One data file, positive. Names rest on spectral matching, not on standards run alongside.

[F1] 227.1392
strong (>30%): 143.081 [C6H11N2O2+] 227.139 [precursor] 86.060 [C4H8NO+]
medium (5-30%): 86.096 [C5H12N+] 141.102 [C7H13N2O+] 113.034 [C4H5N2O2+] 85.040 [C3H5N2O+] 169.097 [C8H13N2O2+] 113.107 [C6H13N2+] 167.118 [C9H15N2O+] 199.144 [C10H19N2O2+]
weak (<5%): 181.133 [C10H17N2O+] 114.055 [C5H8NO2+] 153.139
Result: Composition C11H19N2O3+; not identified further. Likely class: Carboxylic acids and derivatives. Retention time: 2.5 min.

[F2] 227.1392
strong (>30%): 227.139 [precursor] 141.102 [C7H13N2O+] 169.097 [C8H13N2O2+] 86.096 [C5H12N+] 113.034 [C4H5N2O2+] 85.040 [C3H5N2O+]
medium (5-30%): 113.107 [C6H13N2+] 167.118 [C9H15N2O+] 86.060 [C4H8NO+] 139.123 [C8H15N2+] 116.070 [C5H10NO2+] 114.055 [C5H8NO2+] 181.133 [C10H17N2O+] 199.144 [C10H19N2O2+]
Result: Composition C11H19N2O3+; not identified further. Likely class: Carboxylic acids and derivatives. Retention time: 2.6 min.

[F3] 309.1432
strong (>30%): 120.081 [C8H10N+] 134.081 [C5H12NO3+] 117.054 [C5H9O3+] 102.055 [C4H8NO2+] 291.134 [C15H19N2O4+]
medium (5-30%): 148.075 [C9H10NO+] 144.065 [C6H10NO3+] 84.044 [C4H6NO+] 263.138 [C14H19N2O3+] 281.149 [C14H21N2O4+] 116.071 [C5H10NO2+] 168.042
weak (<5%): 99.044 [C5H7O2+] 85.029
Result: Likely formula C15H20N2O5 ([M+H]+, ion C15H21N2O5+). Likely class: Carboxylic acids and derivatives. Retention time: 2.5 min.
Possible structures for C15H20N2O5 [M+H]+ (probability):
COC(=O)CC(O)CNC(=O)C(Cc1ccccc1)NC=O (in silico): 0.08
COC(=O)C(CCO)NC(=O)C(Cc1ccccc1)NC=O (in silico): 0.03
other: 0.89

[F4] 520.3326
strong (>30%): 89.060 [C4H9O2+ from *CCOCCO] 133.086 [C6H13O3+ from *CCOCCOCCO]
medium (5-30%): 177.112 [C8H17O4+ from *CCOCCOCCOCCO] 503.307 [C22H47O12+] 299.099 87.044 [C4H7O2+]
weak (<5%): 131.070 [C6H11O3+] 175.097 [C8H15O4+] 221.139 [C10H21O5+ from *CCOCCOCCOCCOCCO] 129.139 304.375 146.122
Result: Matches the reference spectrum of undecaethylene glycol. Formula C22H46O12, ion [M+NH4]+, structure OCCOCCOCCOCCOCCOCCOCCOCCOCCOCCOCCO. Retention time: 2.6 min.

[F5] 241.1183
strong (>30%): 112.039 [C5H6NO2+] 129.066 [C5H9N2O2+] 85.065 [C5H9O+] 111.055 [C5H7N2O+] 241.120 [precursor] 84.044 [C4H6NO+] 195.113 [C10H15N2O2+]
medium (5-30%): 223.109 197.128 [C10H17N2O2+] 102.055 [C4H8NO2+] 213.123 [C10H17N2O3+] 84.081 [C5H10N+] 97.065 [C6H9O+] 94.029 [C5H4NO+]
Result: Composition C11H17N2O4+; not identified further. Retention time: 2.6 min.

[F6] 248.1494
strong (>30%): 84.044 [C4H6NO+] 102.055 [C4H8NO2+] 230.139 [C11H20NO4+]
medium (5-30%): 134.081 [C5H12NO3+] 136.061 248.148 [precursor] 116.071 [C5H10NO2+] 117.054 [C5H9O3+] 144.065 [C6H10NO3+] 99.044 [C5H7O2+] 224.927
weak (<5%): 198.112 [C10H16NO3+] 152.107 97.065
Result: Ion formula probably C11H22NO5+. Likely class: Carboxylic acids and derivatives. Retention time: 2.4 min.

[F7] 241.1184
strong (>30%): 112.039 [C5H6NO2+] 85.065 [C5H9O+] 111.055 [C5H7N2O+] 129.066 [C5H9N2O2+] 241.118 [precursor]
medium (5-30%): 84.044 [C4H6NO+] 223.086 114.102 157.061 [C6H9N2O3+]
weak (<5%): 102.055 [C4H8NO2+] 94.029 [C5H4NO+] 112.087 97.065 [C6H9O+] 102.091 [C5H12NO+]
Result: Composition C11H17N2O4+; not identified further. Retention time: 2.5 min.

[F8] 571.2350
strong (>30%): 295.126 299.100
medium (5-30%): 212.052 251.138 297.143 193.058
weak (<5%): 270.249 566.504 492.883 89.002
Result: Unknown. Retention time: 2.6 min.

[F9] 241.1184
strong (>30%): 112.039 [C5H6NO2+] 85.065 [C5H9O+] 111.055 [C5H7N2O+] 129.066 [C5H9N2O2+] 241.118 [precursor]
medium (5-30%): 84.044 [C4H6NO+] 223.144 205.134 163.123 [C10H15N2+] 94.029 [C5H4NO+] 86.096 [C5H12N+] 102.055 [C4H8NO2+] 84.081 [C5H10N+] 86.060 [C4H8NO+]
Result: Composition C11H17N2O4+; not identified further. Retention time: 2.4 min.

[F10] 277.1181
strong (>30%): 102.055 [C4H8NO2+] 120.081 [C8H10N+] 148.075 [C9H10NO+]
medium (5-30%): 84.044 [C4H6NO+]
weak (<5%): 249.123 [C13H17N2O3+] 105.070 [C8H9+] 131.049 [C9H7O+] 103.054 176.070 130.065
Result: Composition C14H17N2O4+; not identified further. Retention time: 2.6 min.

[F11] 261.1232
strong (>30%): 120.081 [C8H10N+] 261.123 [precursor] 86.060 [C4H8NO+] 215.118 [C13H15N2O+]
medium (5-30%): 187.123 [C12H15N2+] 233.128 137.046 170.096 [C12H12N+] 243.112
weak (<5%): 160.112 [C11H14N+] 170.068 237.908 91.054 [C7H7+] 158.096
Result: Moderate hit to cyclo(-L-Phe-D-6-Hyp), C1(=O)NC(Cc2ccccc2)C(=O)N2CCCC12O; C14H16N2O3 as [M+H]+. The formula is firmer than the structure. Belongs to Organic acids and derivatives > Carboxylic acids and derivatives. Retention time: 2.4 min.

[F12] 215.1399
strong (>30%): 86.096 [C5H12N+] 197.128 [C10H17N2O2+] 169.133 [C9H17N2O+]
medium (5-30%): 215.141 [precursor] 102.055 [C4H8NO2+] 86.060 [C4H8NO+] 84.044 [C4H6NO+] 198.112 [C10H16NO3+] 131.081 [C5H11N2O2+] 97.065 [C6H9O+] 126.128 [C8H16N+] 113.071 [C5H9N2O+] 123.080 [C8H11O+]
weak (<5%): 95.085 [C7H11+]
Result: Ion formula probably C10H19N2O3+. Retention time: 2.6 min.
Possible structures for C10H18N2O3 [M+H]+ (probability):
CC(C)CC1NC(=O)C(C(C)O)NC1=O: 0.08
CC=C(NC(=O)C(N)CC(C)C)C(=O)O (in silico): 0.03
other: 0.89

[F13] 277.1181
strong (>30%): 102.055 [C4H8NO2+] 120.081 [C8H10N+] 148.075 [C9H10NO+]
medium (5-30%): 84.044 [C4H6NO+] 114.055 [C5H8NO2+]
weak (<5%): 249.123 [C13H17N2O3+] 105.070 [C8H9+] 159.076 [C6H11N2O3+] 142.050 [C6H8NO3+] 131.049 [C9H7O+] 91.054 103.054
Result: Composition C14H17N2O4+; not identified further. Likely class: Carboxylic acids and derivatives. Retention time: 2.4 min.

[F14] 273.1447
strong (>30%): 213.123 [C10H17N2O3+] 144.065 [C6H10NO3+] 86.096 [C5H12N+] 199.144 [C10H19N2O2+] 146.117 [C7H16NO2+] 189.087 [C7H13N2O4+] 167.118 [C9H15N2O+]
medium (5-30%): 100.039 [C4H6NO2+] 185.128 [C9H17N2O2+] 139.123 [C8H15N2+] 227.139 [C11H19N2O3+] 255.135 141.102 [C7H13N2O+] 172.060 [C7H10NO4+]
Result: Likely formula C12H20N2O5 ([M+H]+, ion C12H21N2O5+). Likely class: Carboxylic acids and derivatives. Retention time: 2.5 min.

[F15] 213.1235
strong (>30%): 101.071 [C4H9N2O+] 195.113 [C10H15N2O2+] 153.066 [C7H9N2O2+] 213.123 [precursor]
medium (5-30%): 86.096 [C5H12N+] 102.055 [C4H8NO2+] 116.107 [C6H14NO+] 84.044 [C4H6NO+] 84.081 [C5H10N+] 129.066 [C5H9N2O2+] 85.065 [C5H9O+] 185.128 [C9H17N2O2+] 157.060 [C6H9N2O3+] 110.060 [C6H8NO+]
Result: Composition C10H17N2O3+; not identified further. Retention time: 2.7 min.

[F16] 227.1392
strong (>30%): 227.139 [precursor] 143.081 [C6H11N2O2+] 199.144 [C10H19N2O2+] 86.060 [C4H8NO+] 86.096 [C5H12N+]
medium (5-30%): 167.118 181.133 [C10H17N2O+] 114.055 [C5H8NO2+] 99.080 153.138 [C9H17N2+]
weak (<5%): 199.086 149.107 209.092 84.081
Result: Tentative: cyclo(L-Leu-L-4-Hyp) (C11H18N2O3, [M+H]+), CC(C)CC1NC(=O)C2CC(O)CN2C1=O, or a close isomer. (Organic acids and derivatives > Carboxylic acids and derivatives). Retention time: 2.4 min.

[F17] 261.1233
strong (>30%): 120.081 [C8H10N+] 261.123 [precursor] 86.060 [C4H8NO+]
medium (5-30%): 215.118 [C13H15N2O+] 187.123 [C12H15N2+] 233.128 170.096 [C12H12N+]
weak (<5%): 243.112 170.069 160.112 [C11H14N+] 114.055 [C5H8NO2+] 237.908 158.096
Result: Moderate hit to cyclo(-L-Phe-D-6-Hyp), O=C1C(Cc2ccccc2)NC(=O)C2(O)CCCN12; C14H16N2O3 as [M+H]+. The formula is firmer than the structure. (Organic acids and derivatives / Carboxylic acids and derivatives). Retention time: 2.4 min.

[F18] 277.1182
strong (>30%): 102.055 [C4H8NO2+] 120.081 [C8H10N+] 148.075 [C9H10NO+]
medium (5-30%): 84.044 [C4H6NO+]
weak (<5%): 105.070 [C8H9+] 249.123 [C13H17N2O3+] 131.049 103.054 232.096 176.070 130.065
Result: Composition C14H17N2O4+; not identified further. Likely class: Carboxylic acids and derivatives. Retention time: 2.5 min.

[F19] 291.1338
strong (>30%): 146.060 [C9H8NO+] 120.081 [C8H10N+] 162.091 [C10H12NO+]
medium (5-30%): 102.055 [C4H8NO2+] 144.065 [C6H10NO3+] 291.130 [precursor] 190.086 [C11H12NO2+] 84.044 [C4H6NO+]
weak (<5%): 230.081 263.140 247.106 231.114
Result: Composition C15H19N2O4+; not identified further. Retention time: 2.5 min.

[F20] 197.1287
strong (>30%): 197.129 [precursor] 169.133 [C9H17N2O+] 151.123 [C9H15N2+]
medium (5-30%): 84.081 [C5H10N+] 86.096 [C5H12N+] 179.105 133.101 135.117 84.045 [C4H6NO+]
weak (<5%): 137.097 [C9H13O+] 179.120 123.080 [C8H11O+] 95.086 [C7H11+] 141.066 [C6H9N2O2+]
Result: Composition C10H17N2O2+; not identified further. Retention time: 2.6 min.

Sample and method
Instrument: Q Exactive
Study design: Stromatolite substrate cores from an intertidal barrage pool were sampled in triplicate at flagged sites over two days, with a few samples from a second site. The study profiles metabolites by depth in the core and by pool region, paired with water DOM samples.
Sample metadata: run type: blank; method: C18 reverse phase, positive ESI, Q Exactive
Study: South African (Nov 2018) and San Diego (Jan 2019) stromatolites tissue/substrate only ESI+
